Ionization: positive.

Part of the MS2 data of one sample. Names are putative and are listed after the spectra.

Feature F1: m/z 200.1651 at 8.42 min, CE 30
183.1380(1393) C11H19O2+ (loss of NH3); 165.1277(4201) C11H17O+ (loss of H2O + NH3); 147.1171(5790) C11H15+ (loss of 2 H2O + NH3); 137.1325(1548) C10H17+ (loss of CH5NO2); 123.1172(2413) C9H15+ (loss of C2H7NO2); 121.1018(1210) C9H13+ (loss of C2H9NO2); 119.0860(1293) C9H11+ (loss of C2H11NO2); 105.0705(1056) C8H9+ (loss of C3H13NO2); 99.0813(1054) C6H11O+ (loss of C5H11NO); 97.0653(790) C6H9O+ (loss of C5H13NO); 96.8650(2517); 95.0862(8817) C7H11+ (loss of C4H11NO2); 85.0656(6835) C5H9O+ (loss of C6H13NO); 81.0708(9999) C6H9+ (loss of C5H13NO2); 79.0544(695) C6H7+ (loss of C5H15NO2); 71.0500(2214) C4H7O+ (loss of C7H15NO); 69.0708(1866) C5H9+ (loss of C6H13NO2); 67.0552(3591) C5H7+ (loss of C6H15NO2)
Feature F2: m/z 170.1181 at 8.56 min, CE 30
170.1179(2450) C9H16NO2+ (precursor); 153.0913(4587) C9H13O2+ (loss of NH3); 152.1074(1802) C9H14NO+ (loss of H2O); 135.0809(9999) C9H11O+ (loss of H2O + NH3); 125.0966(4614) C8H13O+ (loss of CH3NO); 117.0705(1113) C9H9+ (loss of 2 H2O + NH3); 111.0810(1979) C7H11O+ (loss of C2H5NO); 110.0974(741) C7H12N+ (loss of C2H4O2); 109.1018(788) C8H13+ (loss of CH3NO2); 109.0654(1015) C7H9O+ (loss of C2H7NO); 107.0862(7504) C8H11+ (loss of CH5NO2); 97.1021(1080) C7H13+ (loss of C2H3NO2); 93.0707(6611) C7H9+ (loss of C2H7NO2); 91.0552(689) C7H7+ (loss of C2H9NO2); 81.0708(1250) C6H9+ (loss of C3H7NO2); 79.0551(2986) C6H7+ (loss of C3H9NO2); 67.0552(1479) C5H7+ (loss of C4H9NO2); 57.0345(1177) C3H5O+ (loss of C6H11NO)
Feature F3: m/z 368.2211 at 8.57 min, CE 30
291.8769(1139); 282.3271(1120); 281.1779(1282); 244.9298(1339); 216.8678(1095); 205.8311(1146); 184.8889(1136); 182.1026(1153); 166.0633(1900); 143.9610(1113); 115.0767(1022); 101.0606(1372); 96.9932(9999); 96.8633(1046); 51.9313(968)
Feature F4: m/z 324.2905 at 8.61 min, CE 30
307.2633(1483); 306.2803(527) C20H36NO+ (loss of H2O); 289.2537(737) C20H33O+ (loss of H2O + NH3); 279.2675(767); 184.8892(809); 167.1432(1329) C11H19O+ (loss of C9H19NO); 157.1226(544) C9H17O2+ (loss of C11H21N); 149.1328(661) C11H17+ (loss of C9H21NO2); 135.1170(591) C10H15+ (loss of C10H23NO2); 121.1016(1091) C9H13+; 109.1018(758) C8H13+; 107.9671(611); 95.0862(1748) C7H11+; 83.0862(1118) C6H11+; 81.0707(1691) C6H9+; 69.0708(702) C5H9+; 67.0552(734) C5H7+; 62.0610(9999) C2H8NO+
Feature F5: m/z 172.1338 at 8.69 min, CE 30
155.1070(1780) C9H15O2+ (loss of NH3); 137.0966(599) C9H13O+ (loss of H2O + NH3); 119.0862(694) C9H11+ (loss of 2 H2O + NH3); 109.1019(9999) C8H13+ (loss of CH5NO2); 95.0862(485) C7H11+ (loss of C2H7NO2); 83.0864(508) C6H11+ (loss of C3H7NO2); 67.0552(3357) C5H7+ (loss of C4H11NO2)
Feature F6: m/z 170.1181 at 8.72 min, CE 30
170.1177(2455) C9H16NO2+ (precursor); 153.0913(4440) C9H13O2+ (loss of NH3); 152.1075(1236) C9H14NO+ (loss of H2O); 147.9382(559); 135.0809(9999) C9H11O+ (loss of H2O + NH3); 125.0966(6049) C8H13O+ (loss of CH3NO); 111.0811(2165) C7H11O+ (loss of C2H5NO); 110.0971(578) C7H12N+ (loss of C2H4O2); 109.0655(1040) C7H9O+ (loss of C2H7NO); 107.0862(7280) C8H11+ (loss of CH5NO2); 97.1019(1368) C7H13+ (loss of C2H3NO2); 93.0706(6865) C7H9+ (loss of C2H7NO2); 91.0550(767) C7H7+ (loss of C2H9NO2); 83.0864(733) C6H11+ (loss of C3H5NO2); 79.0549(2812) C6H7+ (loss of C3H9NO2); 67.0550(1081) C5H7+ (loss of C4H9NO2); 57.0345(815) C3H5O+ (loss of C6H11NO); 55.0189(671) C3H3O+ (loss of C6H13NO)
Feature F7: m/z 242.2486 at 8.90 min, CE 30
242.2483(9999) C15H32NO+ (precursor); 184.8894(568); 180.1133(140); 164.1924(118); 102.0919(365) C5H12NO+ (loss of C10H20); 88.0765(707) C4H10NO+ (loss of C11H22); 74.0611(150) C3H8NO+ (loss of C12H24); 71.0865(118) C5H11+ (loss of C10H21NO)
Feature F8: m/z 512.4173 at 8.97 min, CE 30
469.2460(453); 462.8292(518); 456.3305(509); 249.1803(452); 177.1124(1078) C8H17O4+; 133.0863(4785) C6H13O3+; 97.1020(449) C7H13+; 96.8689(713); 96.8642(1268); 89.0605(9999) C4H9O2+; 87.0450(491) C4H7O2+; 85.1020(4834) C6H13+; 73.0657(747) C4H9O+; 71.0865(5034) C5H11+; 59.9577(1448); 59.0502(1527) C3H7O+; 57.0709(3759) C4H9+; 55.0526(425)
Feature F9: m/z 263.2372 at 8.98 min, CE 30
263.2375(8832) C18H31O+ (precursor); 245.2273(3999) C18H29+ (loss of H2O); 161.1330(1730) C12H17+ (loss of C6H14O); 151.1481(1571) C11H19+ (loss of C7H12O); 149.1326(2054) C11H17+ (loss of C7H14O); 137.1327(1760) C10H17+ (loss of C8H14O); 135.1170(1794) C10H15+ (loss of C8H16O); 133.1019(2114) C10H13+ (loss of C8H18O); 123.1173(3628) C9H15+ (loss of C9H16O); 121.1017(2431) C9H13+ (loss of C9H18O); 109.1018(7079) C8H13+ (loss of C10H18O); 107.0861(1730) C8H11+ (loss of C10H20O); 95.0863(9267) C7H11+ (loss of C11H20O); 93.0707(1496) C7H9+ (loss of C11H22O); 81.0708(9999) C6H9+ (loss of C12H22O); 67.0552(4453) C5H7+ (loss of C13H24O); 59.9993(1692); 57.0709(1852) C4H9+
Feature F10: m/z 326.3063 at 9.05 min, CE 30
291.2683(3715); 273.2605(3355); 155.1440(3577) C10H19O+ (loss of C10H21NO); 147.1167(4061) C11H15+ (loss of C9H25NO2); 121.1017(3706) C9H13+; 111.1176(5683) C8H15+; 109.1017(7461) C8H13+; 98.9850(5705); 97.1021(9275) C7H13+; 96.8646(5995); 95.0864(7235) C7H11+; 85.1020(4434) C6H13+; 83.0865(9999) C6H11+; 81.0708(6895) C6H9+; 71.0864(4192) C5H11+; 69.0709(9230) C5H9+; 60.0018(5221); 57.0710(3880) C4H9+
Feature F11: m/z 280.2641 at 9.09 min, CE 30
273.2731(3850); 263.2389(6157) C18H31O+ (loss of NH3); 245.2269(7900) C18H29+ (loss of H2O + NH3); 193.1603(4157) C13H21O+ (loss of C5H13N); 167.8203(4167); 157.1234(6332); 109.1021(4467) C8H13+ (loss of C10H21NO); 107.1157(3481); 106.8927(3903); 106.0957(3310); 97.1020(4340) C7H13+ (loss of C11H21NO); 95.0865(7084) C7H11+ (loss of C11H23NO); 83.0864(4116) C6H11+ (loss of C12H23NO); 81.0708(9999) C6H9+ (loss of C12H25NO); 72.9907(3542); 67.0553(3955) C5H7+
Feature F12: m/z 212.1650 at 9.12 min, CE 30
195.1379(2888); 177.1277(2179) C12H17O+ (loss of H2O + NH3); 159.1174(4887) C12H15+ (loss of 2 H2O + NH3); 149.1327(9950) C11H17+ (loss of CH5NO2); 135.1172(3454) C10H15+ (loss of C2H7NO2); 133.1015(3877) C10H13+ (loss of C2H9NO2); 121.1013(2863) C9H13+ (loss of C3H9NO2); 117.0701(1361) C9H9+ (loss of C3H13NO2); 111.0812(1892) C7H11O+ (loss of C5H11NO); 107.0861(3818) C8H11+ (loss of C4H11NO2); 95.0863(2510) C7H11+ (loss of C5H11NO2); 93.0706(6630) C7H9+ (loss of C5H13NO2); 91.0550(1599) C7H7+ (loss of C5H15NO2); 83.0863(2895) C6H11+ (loss of C6H11NO2); 81.0708(9999) C6H9+ (loss of C6H13NO2); 79.0551(1452) C6H7+ (loss of C6H15NO2); 69.0708(1655) C5H9+ (loss of C7H13NO2); 67.0552(6576) C5H7+ (loss of C7H15NO2)
Feature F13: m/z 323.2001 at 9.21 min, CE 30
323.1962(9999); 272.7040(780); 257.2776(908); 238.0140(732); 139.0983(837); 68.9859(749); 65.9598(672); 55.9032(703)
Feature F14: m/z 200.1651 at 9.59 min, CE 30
183.1387(1650) C11H19O2+ (loss of NH3); 165.1279(4411) C11H17O+ (loss of H2O + NH3); 147.1172(5698) C11H15+ (loss of 2 H2O + NH3); 137.1328(1231) C10H17+ (loss of CH5NO2); 123.1176(1606) C9H15+ (loss of C2H7NO2); 121.1016(1122) C9H13+ (loss of C2H9NO2); 119.0861(1310) C9H11+ (loss of C2H11NO2); 105.0704(986) C8H9+ (loss of C3H13NO2); 99.0809(1072) C6H11O+ (loss of C5H11NO); 97.0654(777) C6H9O+ (loss of C5H13NO); 95.0863(9106) C7H11+ (loss of C4H11NO2); 91.0549(818) C7H7+ (loss of C4H15NO2); 85.0657(5761) C5H9O+ (loss of C6H13NO); 81.0708(9999) C6H9+ (loss of C5H13NO2); 71.0501(2690) C4H7O+ (loss of C7H15NO); 69.0709(2043) C5H9+ (loss of C6H13NO2); 67.0553(3603) C5H7+ (loss of C6H15NO2); 59.9923(1128)
Feature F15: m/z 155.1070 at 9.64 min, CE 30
109.1019(4260) C8H13+ (loss of CH2O2); 91.0549(470) C7H7+ (loss of C2H8O2); 83.0864(914) C6H11+ (loss of C3H4O2); 81.0708(1288) C6H9+ (loss of C3H6O2); 67.0552(9999) C5H7+ (loss of C4H8O2); 59.0502(713) C3H7O+ (loss of C6H8O); 55.0552(1087) C4H7+ (loss of C5H8O2)
Feature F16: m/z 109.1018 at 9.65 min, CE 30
109.1018(7655) C8H13+ (precursor); 107.0859(823); 102.0629(710); 96.8665(1366); 96.8615(762); 81.0706(2522) C6H9+ (loss of C2H4); 67.0552(9999) C5H7+ (loss of C3H6); 55.0555(904) C4H7+ (loss of C4H6)
Feature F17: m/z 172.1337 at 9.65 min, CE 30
155.1070(1780) C9H15O2+ (loss of NH3); 137.0965(659) C9H13O+ (loss of H2O + NH3); 119.0861(740) C9H11+ (loss of 2 H2O + NH3); 109.1018(9999) C8H13+ (loss of CH5NO2); 95.0862(501) C7H11+ (loss of C2H7NO2); 83.0863(447) C6H11+ (loss of C3H7NO2); 67.0552(3798) C5H7+ (loss of C4H11NO2)
Feature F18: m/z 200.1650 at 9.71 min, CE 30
183.1386(2496) C11H19O2+ (loss of NH3); 165.1279(4809) C11H17O+ (loss of H2O + NH3); 147.1172(5551) C11H15+ (loss of 2 H2O + NH3); 137.1327(1460) C10H17+ (loss of CH5NO2); 123.1173(1503) C9H15+ (loss of C2H7NO2); 121.1018(1354) C9H13+ (loss of C2H9NO2); 119.0860(1243) C9H11+ (loss of C2H11NO2); 105.0704(1269) C8H9+ (loss of C3H13NO2); 99.0808(1001) C6H11O+ (loss of C5H11NO); 97.0656(741) C6H9O+ (loss of C5H13NO); 95.0863(9999) C7H11+ (loss of C4H11NO2); 91.0551(1027) C7H7+ (loss of C4H15NO2); 85.0656(5956) C5H9O+ (loss of C6H13NO); 83.0864(839) C6H11+ (loss of C5H11NO2); 81.0707(9940) C6H9+ (loss of C5H13NO2); 71.0501(2323) C4H7O+ (loss of C7H15NO); 69.0708(1778) C5H9+ (loss of C6H13NO2); 67.0552(3493) C5H7+ (loss of C6H15NO2)
Feature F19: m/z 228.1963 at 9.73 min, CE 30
201.2241(1478); 175.1485(7045) C13H19+ (loss of 2 H2O + NH3); 133.1021(1983) C10H13+ (loss of C3H13NO2); 112.9596(1440); 109.1019(7319) C8H13+ (loss of C5H13NO2); 97.1021(4062) C7H13+ (loss of C6H13NO2); 95.0863(9999) C7H11+ (loss of C6H15NO2); 93.0711(2197) C7H9+ (loss of C6H17NO2); 90.9776(2140); 83.0864(5331) C6H11+ (loss of C7H15NO2); 81.0707(4004) C6H9+ (loss of C7H17NO2); 81.0195(3213); 69.0708(1991) C5H9+ (loss of C8H17NO2); 60.9610(2106)
Feature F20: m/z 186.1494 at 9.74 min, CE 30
186.1480(579) C10H20NO2+ (precursor); 169.1232(1537) C10H17O2+ (loss of NH3); 151.1121(2269) C10H15O+ (loss of H2O + NH3); 133.1018(3369) C10H13+ (loss of 2 H2O + NH3); 123.1174(4018) C9H15+ (loss of CH5NO2); 109.1021(1499) C8H13+ (loss of C2H7NO2); 107.0860(658) C8H11+ (loss of C2H9NO2); 96.8636(845); 91.0550(1297) C7H7+ (loss of C3H13NO2); 85.0656(3386) C5H9O+ (loss of C5H11NO); 83.0863(652) C6H11+ (loss of C4H9NO2); 81.0707(9999) C6H9+ (loss of C4H11NO2); 71.0501(2301) C4H7O+ (loss of C6H13NO); 67.0552(5834) C5H7+ (loss of C5H13NO2); 55.0553(771) C4H7+ (loss of C6H13NO2)
Feature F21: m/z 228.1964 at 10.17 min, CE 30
193.1593(1692) C13H21O+ (loss of H2O + NH3); 175.1486(5961) C13H19+ (loss of 2 H2O + NH3); 151.1485(1321) C11H19+ (loss of C2H7NO2); 149.1327(1079) C11H17+ (loss of C2H9NO2); 137.0965(1326); 133.1015(1743) C10H13+ (loss of C3H13NO2); 119.0860(1736) C9H11+ (loss of C4H15NO2); 111.0809(1368) C7H11O+ (loss of C6H15NO); 109.1018(7787) C8H13+ (loss of C5H13NO2); 97.1019(3357) C7H13+ (loss of C6H13NO2); 97.0654(1133) C6H9O+ (loss of C7H17NO); 95.0863(9999) C7H11+ (loss of C6H15NO2); 93.0706(1413) C7H9+ (loss of C6H17NO2); 83.0863(4650) C6H11+ (loss of C7H15NO2); 81.0707(4057) C6H9+ (loss of C7H17NO2); 69.0708(2199) C5H9+ (loss of C8H17NO2); 67.0552(2193) C5H7+ (loss of C8H19NO2); 55.0553(1118) C4H7+ (loss of C9H19NO2)
Feature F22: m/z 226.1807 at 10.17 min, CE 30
226.1804(4331) C13H24NO2+ (precursor); 209.1540(3303) C13H21O2+ (loss of NH3); 191.1431(2020) C13H19O+ (loss of H2O + NH3); 180.1751(2676) C12H22N+ (loss of CH2O2); 173.1329(8896) C13H17+ (loss of 2 H2O + NH3); 163.1484(4157) C12H19+ (loss of CH5NO2); 149.1328(2907) C11H17+ (loss of C2H7NO2); 147.1173(1936) C11H15+ (loss of C2H9NO2); 131.0859(4355) C10H11+ (loss of C3H13NO2); 121.1017(3105) C9H13+ (loss of C4H11NO2); 109.1018(2392) C8H13+ (loss of C5H11NO2); 107.0862(7641) C8H11+ (loss of C5H13NO2); 95.0863(8759) C7H11+ (loss of C6H13NO2); 93.0706(4284) C7H9+ (loss of C6H15NO2); 90.9774(5078); 83.0863(2912) C6H11+ (loss of C7H13NO2); 81.0707(9999) C6H9+ (loss of C7H15NO2); 67.0551(3376)
Feature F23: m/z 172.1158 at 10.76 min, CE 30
172.1141(976); 142.9875(510); 116.0534(4387) C5H10NS+ (loss of C4H8); 109.1018(486) C8H13+ (loss of CH5NS); 96.8660(503); 59.9913(3305) CH2NS+ (loss of C8H16); 57.0709(9999) C4H9+ (loss of C5H9NS)

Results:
F1 (200.1651): The ion is C11H22NO2+.
F2 (170.1181): The ion is C9H16NO2+. (p = 1.00)
F3 (368.2211): No confident match or formula.
F4 (324.2905): [M+H]+ of NAE 18:2, C20H37NO2 (rule-based lipid annotation).
F5 (172.1338): Ion C9H18NO2+, likely [M+NH4]+ of C9H14O2; structure open.
F6 (170.1181): The ion is C9H16NO2+. (p = 1.00)
F7 (242.2486): The ion is C15H32NO+. (p = 0.96).
Possible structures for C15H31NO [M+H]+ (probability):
Pentadecanamide, CCCCCCCCCCCCCCC(N)=O (20%)
N-tridecylacetamide, CCCCCCCCCCCCCNC(C)=O (4%)
not listed (76%)
F8 (512.4173): Ion C26H58NO8+, likely [M+NH4]+ of C26H54O8; structure open. (p = 0.92).
Possible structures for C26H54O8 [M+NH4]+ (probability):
Dodecylheptaglycol, CCCCCCCCCCCCOCCOCCOCCOCCOCCOCCOCCO (53%)
not listed (47%)
F9 (263.2372): The ion is C18H31O+.
F10 (326.3063): The ion is C20H40NO2+. (p = 1.00)
F11 (280.2641): The ion is C18H34NO+.
F12 (212.1650): The ion is C12H22NO2+.
F13 (323.2001): Unassigned.
F14 (200.1651): The ion is C11H22NO2+.
F15 (155.1070): The ion is C9H15O2+. (p = 1.00) Possibly an in-source product of F17.
F16 (109.1018): The ion is C8H13+.
F17 (172.1337): The ion is C9H18NO2+.
F18 (200.1650): The ion is C11H22NO2+.
F19 (228.1963): The ion is C13H26NO2+. (p = 1.00)
F20 (186.1494): The ion is C10H20NO2+. (p = 1.00)
F21 (228.1964): The ion is C13H26NO2+.
F22 (226.1807): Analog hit: Brassylic acid | O=C(O)CCCCCCCCCCCC(=O)O | [M+H-H2O]+ | delta -0.9840 | +HN -O. That gives C13H24NO2+. The formula is firmer than the structure.
F23 (172.1158): Ion C9H18NS+, likely [M+H]+ of C9H17NS; structure open. Likely class: Isothiocyanates. (p = 0.95).
Possible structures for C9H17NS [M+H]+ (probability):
2-isothiocyanato-2,4,4-trimethylpentane, CC(C)(C)CC(C)(C)N=C=S (11%)
CC(C)CCCCCN=C=S (in silico) (5%)
1-isothiocyanato-2,4,4-trimethylpentane, CC(CN=C=S)CC(C)(C)C (5%)
not listed (79%)
